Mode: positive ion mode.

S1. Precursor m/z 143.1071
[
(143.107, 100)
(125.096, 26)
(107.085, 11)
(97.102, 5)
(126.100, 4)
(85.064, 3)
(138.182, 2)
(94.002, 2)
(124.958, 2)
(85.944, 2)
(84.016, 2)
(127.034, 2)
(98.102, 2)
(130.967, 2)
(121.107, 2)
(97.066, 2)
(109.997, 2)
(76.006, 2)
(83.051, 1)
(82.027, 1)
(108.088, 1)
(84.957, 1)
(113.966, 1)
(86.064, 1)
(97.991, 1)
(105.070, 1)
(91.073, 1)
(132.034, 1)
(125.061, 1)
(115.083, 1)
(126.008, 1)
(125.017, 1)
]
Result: Composition C8H15O2+; not identified further. RT 1.4 min.
Peak formulas, by exact mass: 85.064 C5H9O+ | 97.102 C7H13+ | 107.085 C8H11+ | 125.096 C8H13O+ | 143.107 precursor
Candidates for C8H14O2 [M+H]+, with the chance of each: gamma-Octanolactone, CCCCC1CCC(=O)O1 (0.09) | (5-ethenyl-2-methyloxolan-2-yl)methanol, C=CC1CCC(C)(CO)O1 (0.07) | 3,4-diethyloxolan-2-one, CCC1COC(=O)C1CC (0.06) | 3-Butyldihydrofuran-2(3H)-one, CCCCC1CCOC1=O (0.03) | other (0.75)

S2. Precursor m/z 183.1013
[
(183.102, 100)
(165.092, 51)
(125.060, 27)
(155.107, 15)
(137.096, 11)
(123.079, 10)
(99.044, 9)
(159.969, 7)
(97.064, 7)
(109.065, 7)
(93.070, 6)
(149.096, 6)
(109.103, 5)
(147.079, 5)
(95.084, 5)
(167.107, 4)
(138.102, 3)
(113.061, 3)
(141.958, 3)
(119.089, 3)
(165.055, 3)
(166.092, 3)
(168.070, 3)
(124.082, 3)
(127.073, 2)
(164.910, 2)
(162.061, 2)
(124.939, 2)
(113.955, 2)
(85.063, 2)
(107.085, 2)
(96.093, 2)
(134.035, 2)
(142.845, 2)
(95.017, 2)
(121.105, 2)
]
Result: Composition C10H15O3+; not identified further. RT 2.0 min.
Peak formulas, by exact mass: 93.070 C7H9+ | 97.064 C6H9O+ | 99.044 C5H7O2+ | 107.085 C8H11+ | 109.065 C7H9O+ | 123.079 C8H11O+ | 125.060 C7H9O2+ | 137.096 C9H13O+ | 155.107 C9H15O2+ | 165.092 C10H13O2+ | 183.102 precursor

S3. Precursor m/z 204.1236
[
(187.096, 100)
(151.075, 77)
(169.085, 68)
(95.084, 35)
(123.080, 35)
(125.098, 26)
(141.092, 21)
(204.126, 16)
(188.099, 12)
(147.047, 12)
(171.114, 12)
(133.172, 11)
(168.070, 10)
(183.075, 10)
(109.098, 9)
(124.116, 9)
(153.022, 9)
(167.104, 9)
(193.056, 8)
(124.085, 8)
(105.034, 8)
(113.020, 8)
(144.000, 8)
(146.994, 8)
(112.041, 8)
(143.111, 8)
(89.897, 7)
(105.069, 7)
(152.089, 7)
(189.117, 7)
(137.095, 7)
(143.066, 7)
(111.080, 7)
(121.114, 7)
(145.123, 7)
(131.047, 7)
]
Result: Composition C9H18NO4+; not identified further. RT 2.2 min.
Peak formulas, by exact mass: 105.034 C7H5O+ | 111.080 C7H11O+ | 123.080 C8H11O+ | 141.092 C8H13O2+ | 145.123 C8H17O2+ | 151.075 C9H11O2+ | 169.085 C9H13O3+ | 187.096 C9H15O4+

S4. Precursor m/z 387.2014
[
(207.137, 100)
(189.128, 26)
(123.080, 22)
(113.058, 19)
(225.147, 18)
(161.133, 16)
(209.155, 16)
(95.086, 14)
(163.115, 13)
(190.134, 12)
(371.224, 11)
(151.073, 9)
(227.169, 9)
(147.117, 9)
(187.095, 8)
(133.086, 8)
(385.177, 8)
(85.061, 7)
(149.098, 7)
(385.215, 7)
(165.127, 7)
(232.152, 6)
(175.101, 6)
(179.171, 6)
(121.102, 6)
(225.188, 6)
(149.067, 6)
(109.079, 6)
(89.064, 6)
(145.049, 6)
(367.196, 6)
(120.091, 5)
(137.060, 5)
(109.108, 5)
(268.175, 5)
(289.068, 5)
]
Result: Likely formula C19H30O8 ([M+H]+, ion C19H31O8+). RT 2.4 min.
Peak formulas, by exact mass: 95.086 C7H11+ | 123.080 C8H11O+ | 133.086 C6H13O3+ | 137.060 C8H9O2+ | 145.049 C6H9O4+ | 147.117 C11H15+ | 161.133 C12H17+ | 165.127 C11H17O+ | 189.128 C13H17O+ | 207.137 C13H19O2+ | 209.155 C13H21O2+ | 225.147 C13H21O3+

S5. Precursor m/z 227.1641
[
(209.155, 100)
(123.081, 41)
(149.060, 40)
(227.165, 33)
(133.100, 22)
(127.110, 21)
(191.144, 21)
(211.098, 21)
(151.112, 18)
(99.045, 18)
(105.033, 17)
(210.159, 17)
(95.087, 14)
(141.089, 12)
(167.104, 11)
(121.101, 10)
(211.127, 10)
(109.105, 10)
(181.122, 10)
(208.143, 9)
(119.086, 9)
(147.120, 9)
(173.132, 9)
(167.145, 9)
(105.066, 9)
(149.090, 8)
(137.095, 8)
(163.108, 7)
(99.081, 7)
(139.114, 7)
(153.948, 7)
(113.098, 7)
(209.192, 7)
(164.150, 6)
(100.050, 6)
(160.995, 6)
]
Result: Composition C13H23O3+; not identified further. RT 2.7 min.
Peak formulas, by exact mass: 99.045 C5H7O2+ | 99.081 C6H11O+ | 105.033 C7H5O+ | 119.086 C9H11+ | 121.101 C9H13+ | 123.081 C8H11O+ | 133.100 C10H13+ | 137.095 C9H13O+ | 151.112 C10H15O+ | 173.132 C13H17+ | 181.122 C11H17O2+ | 209.155 C13H21O2+ | 227.165 precursor

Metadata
Species: Homo sapiens
Instrument: maXis
Preparation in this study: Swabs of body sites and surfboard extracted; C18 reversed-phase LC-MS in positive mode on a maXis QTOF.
This injection: method: C18 reversed phase, positive mode, maXis; material: skin swab: Foot
Project: Surferbiome Ireland
